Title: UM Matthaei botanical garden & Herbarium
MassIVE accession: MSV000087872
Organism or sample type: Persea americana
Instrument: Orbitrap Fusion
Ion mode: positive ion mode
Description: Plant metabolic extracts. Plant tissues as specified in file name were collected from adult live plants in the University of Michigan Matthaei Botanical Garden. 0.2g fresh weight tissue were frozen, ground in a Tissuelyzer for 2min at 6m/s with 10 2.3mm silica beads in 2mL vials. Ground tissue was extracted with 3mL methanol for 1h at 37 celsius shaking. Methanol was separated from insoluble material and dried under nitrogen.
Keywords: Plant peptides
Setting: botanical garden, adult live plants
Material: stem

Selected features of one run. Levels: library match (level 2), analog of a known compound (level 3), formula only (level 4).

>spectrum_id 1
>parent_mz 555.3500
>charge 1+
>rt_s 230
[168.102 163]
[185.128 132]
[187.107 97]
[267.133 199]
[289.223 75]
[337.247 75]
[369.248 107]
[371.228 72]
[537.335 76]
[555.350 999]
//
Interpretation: C26H47N6O7+; most likely C26H46N6O7 as [M+H]+. No structure assigned. (p = 0.90)

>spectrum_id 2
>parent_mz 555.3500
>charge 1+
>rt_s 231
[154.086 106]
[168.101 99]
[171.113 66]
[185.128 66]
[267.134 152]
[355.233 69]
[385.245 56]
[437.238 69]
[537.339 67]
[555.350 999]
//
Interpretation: C26H47N6O7+; most likely C26H46N6O7 as [M+H]+. No structure assigned. (p = 0.92).
Possible structures for C26H46N6O7 [M+H]+ (probability): O=C1CCC(=O)NCCCCNC(=O)CCC(=O)NCCCCCN(O)C(=O)CCC(=O)NCCCCCN1 (in silico): 0.15 | not listed: 0.85

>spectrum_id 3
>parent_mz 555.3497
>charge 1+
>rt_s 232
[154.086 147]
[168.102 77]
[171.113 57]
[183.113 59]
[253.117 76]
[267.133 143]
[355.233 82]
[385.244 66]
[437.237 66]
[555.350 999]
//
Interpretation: C26H47N6O7+; most likely C26H46N6O7 as [M+H]+. No structure assigned. (p = 0.94).
Possible structures for C26H46N6O7 [M+H]+ (probability): O=C1CCC(=O)NCCCCNC(=O)CCC(=O)NCCCCCN(O)C(=O)CCC(=O)NCCCCCN1 (in silico): 0.15 | not listed: 0.85

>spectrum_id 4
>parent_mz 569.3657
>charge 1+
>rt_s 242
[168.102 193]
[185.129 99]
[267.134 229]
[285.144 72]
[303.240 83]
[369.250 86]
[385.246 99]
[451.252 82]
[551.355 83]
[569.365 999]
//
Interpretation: C27H49N6O7+; most likely C27H48N6O7 as [M+H]+. No structure assigned. (p = 0.94)

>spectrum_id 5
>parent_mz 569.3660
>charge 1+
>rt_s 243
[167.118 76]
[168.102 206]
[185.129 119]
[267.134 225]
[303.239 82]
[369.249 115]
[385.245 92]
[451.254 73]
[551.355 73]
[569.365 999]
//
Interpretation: C27H49N6O7+; most likely C27H48N6O7 as [M+H]+. No structure assigned. (p = 0.94)

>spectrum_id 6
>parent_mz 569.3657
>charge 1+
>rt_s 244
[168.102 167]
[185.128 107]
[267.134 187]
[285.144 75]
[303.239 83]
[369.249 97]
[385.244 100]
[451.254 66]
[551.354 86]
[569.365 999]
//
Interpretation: C27H49N6O7+; most likely C27H48N6O7 as [M+H]+. No structure assigned. (p = 0.94)

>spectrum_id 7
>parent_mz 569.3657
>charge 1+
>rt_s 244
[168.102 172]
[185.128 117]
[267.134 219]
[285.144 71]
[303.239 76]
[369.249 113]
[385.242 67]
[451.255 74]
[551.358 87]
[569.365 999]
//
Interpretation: C27H49N6O7+; most likely C27H48N6O7 as [M+H]+. No structure assigned. (p = 0.93)

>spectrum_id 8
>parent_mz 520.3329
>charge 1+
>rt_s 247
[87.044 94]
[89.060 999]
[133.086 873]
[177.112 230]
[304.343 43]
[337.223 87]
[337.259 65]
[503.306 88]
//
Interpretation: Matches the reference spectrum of undecaethylene glycol. Formula C22H46O12, ion [M+NH4]+, structure OCCOCCOCCOCCOCCOCCOCCOCCOCCOCCOCCO.

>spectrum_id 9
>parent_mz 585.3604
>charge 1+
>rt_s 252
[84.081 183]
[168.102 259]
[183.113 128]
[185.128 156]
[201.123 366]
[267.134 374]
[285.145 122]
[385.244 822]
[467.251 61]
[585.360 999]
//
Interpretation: dehydroxynocardamine, C27H48N6O8, [M+H]+, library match (level 2). SMILES C1(=O)CCC(=O)NCCCCCN(O)C(=O)CCC(=O)NCCCCCN(O)C(=O)CCC(=O)NCCCCCN1 Isomers are not excluded.

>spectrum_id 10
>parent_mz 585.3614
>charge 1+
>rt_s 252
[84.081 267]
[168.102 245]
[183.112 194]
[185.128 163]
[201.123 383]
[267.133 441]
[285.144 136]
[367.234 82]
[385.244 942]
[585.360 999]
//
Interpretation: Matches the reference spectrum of dehydroxynocardamine. Formula C27H48N6O8, ion [M+H]+, structure O=C1CCC(=O)NCCCCCN(O)C(=O)CCC(=O)NCCCCCNC(=O)CCC(=O)NCCCCCN1O.

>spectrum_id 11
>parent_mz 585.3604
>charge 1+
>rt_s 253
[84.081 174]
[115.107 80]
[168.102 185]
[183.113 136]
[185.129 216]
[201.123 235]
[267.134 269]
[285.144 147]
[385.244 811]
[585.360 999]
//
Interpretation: Level 3: C27H48N6O8 | [M+H]+ | dehydroxynocardamine or isomer | O=C1CCC(=O)NCCCCCN(O)C(=O)CCC(=O)NCCCCCN(O)C(=O)CCC(=O)NCCCCCN1

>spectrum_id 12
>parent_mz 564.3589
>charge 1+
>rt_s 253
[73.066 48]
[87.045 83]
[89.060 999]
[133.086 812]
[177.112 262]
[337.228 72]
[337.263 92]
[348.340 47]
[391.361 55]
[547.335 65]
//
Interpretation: Tentative: dodecaethylene glycol (C24H50O13, [M+NH4]+), O(CCOCCOCCOCCOCCO)CCOCCOCCOCCOCCOCCOCCO, or a close isomer.

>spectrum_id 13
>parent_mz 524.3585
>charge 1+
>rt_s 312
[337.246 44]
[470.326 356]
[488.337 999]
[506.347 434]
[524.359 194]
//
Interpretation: C29H50NO7+; most likely C29H49NO7 as [M+H]+. No structure assigned. (p = 0.72).
Possible structures for C29H49NO7 [M+H]+ (probability): CC(CCCNC(CCC(=O)O)C(=O)O)C1CCC2C3C(O)CC4CC(O)CCC4(C)C3CC(O)C12C (in silico): 0.12 | CC(=O)OCC(NCCCC(C)C1CCC2C3C(O)CC4CC(O)CCC4(C)C3CC(O)C12C)C(=O)O: 0.03 | not listed: 0.85

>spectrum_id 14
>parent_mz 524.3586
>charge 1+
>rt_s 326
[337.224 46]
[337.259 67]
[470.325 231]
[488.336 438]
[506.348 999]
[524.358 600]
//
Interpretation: C29H50NO7+; most likely C29H49NO7 as [M+H]+. No structure assigned. (p = 0.72).
Possible structures for C29H49NO7 [M+H]+ (probability): CC(CCCNC(CCC(=O)O)C(=O)O)C1CCC2C3C(O)CC4CC(O)CCC4(C)C3CC(O)C12C (in silico): 0.12 | CC(=O)OCC(NCCCC(C)C1CCC2C3C(O)CC4CC(O)CCC4(C)C3CC(O)C12C)C(=O)O: 0.03 | not listed: 0.85

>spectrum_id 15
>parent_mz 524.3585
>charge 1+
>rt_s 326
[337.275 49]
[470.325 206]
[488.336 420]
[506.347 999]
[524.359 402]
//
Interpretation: C29H50NO7+; most likely C29H49NO7 as [M+H]+. No structure assigned. (p = 0.72).
Possible structures for C29H49NO7 [M+H]+ (probability): CC(CCCNC(CCC(=O)O)C(=O)O)C1CCC2C3C(O)CC4CC(O)CCC4(C)C3CC(O)C12C (in silico): 0.12 | CC(=O)OCC(NCCCC(C)C1CCC2C3C(O)CC4CC(O)CCC4(C)C3CC(O)C12C)C(=O)O: 0.03 | not listed: 0.85

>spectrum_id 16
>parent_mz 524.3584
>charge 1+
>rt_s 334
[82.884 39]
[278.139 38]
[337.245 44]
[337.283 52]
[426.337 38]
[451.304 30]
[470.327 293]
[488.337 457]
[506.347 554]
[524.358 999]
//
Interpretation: C29H50NO7+; most likely C29H49NO7 as [M+H]+. No structure assigned. (p = 0.70).
Possible structures for C29H49NO7 [M+H]+ (probability): CC(CCCNC(CCC(=O)O)C(=O)O)C1CCC2C3C(O)CC4CC(O)CCC4(C)C3CC(O)C12C (in silico): 0.12 | CC(=O)OCC(NCCCC(C)C1CCC2C3C(O)CC4CC(O)CCC4(C)C3CC(O)C12C)C(=O)O: 0.03 | not listed: 0.85

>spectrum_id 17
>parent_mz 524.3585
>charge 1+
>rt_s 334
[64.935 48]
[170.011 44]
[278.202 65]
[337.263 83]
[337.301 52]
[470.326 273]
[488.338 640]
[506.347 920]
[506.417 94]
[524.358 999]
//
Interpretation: C29H50NO7+; most likely C29H49NO7 as [M+H]+. No structure assigned. (p = 0.71).
Possible structures for C29H49NO7 [M+H]+ (probability): CC(CCCNC(CCC(=O)O)C(=O)O)C1CCC2C3C(O)CC4CC(O)CCC4(C)C3CC(O)C12C (in silico): 0.12 | CC(=O)OCC(NCCCC(C)C1CCC2C3C(O)CC4CC(O)CCC4(C)C3CC(O)C12C)C(=O)O: 0.03 | not listed: 0.85

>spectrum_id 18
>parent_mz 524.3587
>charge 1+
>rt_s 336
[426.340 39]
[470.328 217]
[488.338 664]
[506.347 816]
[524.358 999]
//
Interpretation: C29H50NO7+; most likely C29H49NO7 as [M+H]+. No structure assigned. (p = 0.72).
Possible structures for C29H49NO7 [M+H]+ (probability): CC(CCCNC(CCC(=O)O)C(=O)O)C1CCC2C3C(O)CC4CC(O)CCC4(C)C3CC(O)C12C (in silico): 0.12 | CC(=O)OCC(NCCCC(C)C1CCC2C3C(O)CC4CC(O)CCC4(C)C3CC(O)C12C)C(=O)O: 0.03 | not listed: 0.85

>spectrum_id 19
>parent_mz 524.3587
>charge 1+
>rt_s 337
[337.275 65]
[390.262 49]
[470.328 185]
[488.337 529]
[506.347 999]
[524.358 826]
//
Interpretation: C29H50NO7+; most likely C29H49NO7 as [M+H]+. No structure assigned. (p = 0.72).
Possible structures for C29H49NO7 [M+H]+ (probability): CC(CCCNC(CCC(=O)O)C(=O)O)C1CCC2C3C(O)CC4CC(O)CCC4(C)C3CC(O)C12C (in silico): 0.12 | CC(=O)OCC(NCCCC(C)C1CCC2C3C(O)CC4CC(O)CCC4(C)C3CC(O)C12C)C(=O)O: 0.03 | not listed: 0.85

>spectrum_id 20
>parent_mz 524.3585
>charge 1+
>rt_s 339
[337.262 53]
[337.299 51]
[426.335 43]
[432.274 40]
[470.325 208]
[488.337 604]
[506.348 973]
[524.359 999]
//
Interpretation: C29H50NO7+; most likely C29H49NO7 as [M+H]+. No structure assigned. (p = 0.71).
Possible structures for C29H49NO7 [M+H]+ (probability): CC(CCCNC(CCC(=O)O)C(=O)O)C1CCC2C3C(O)CC4CC(O)CCC4(C)C3CC(O)C12C (in silico): 0.12 | CC(=O)OCC(NCCCC(C)C1CCC2C3C(O)CC4CC(O)CCC4(C)C3CC(O)C12C)C(=O)O: 0.03 | not listed: 0.85
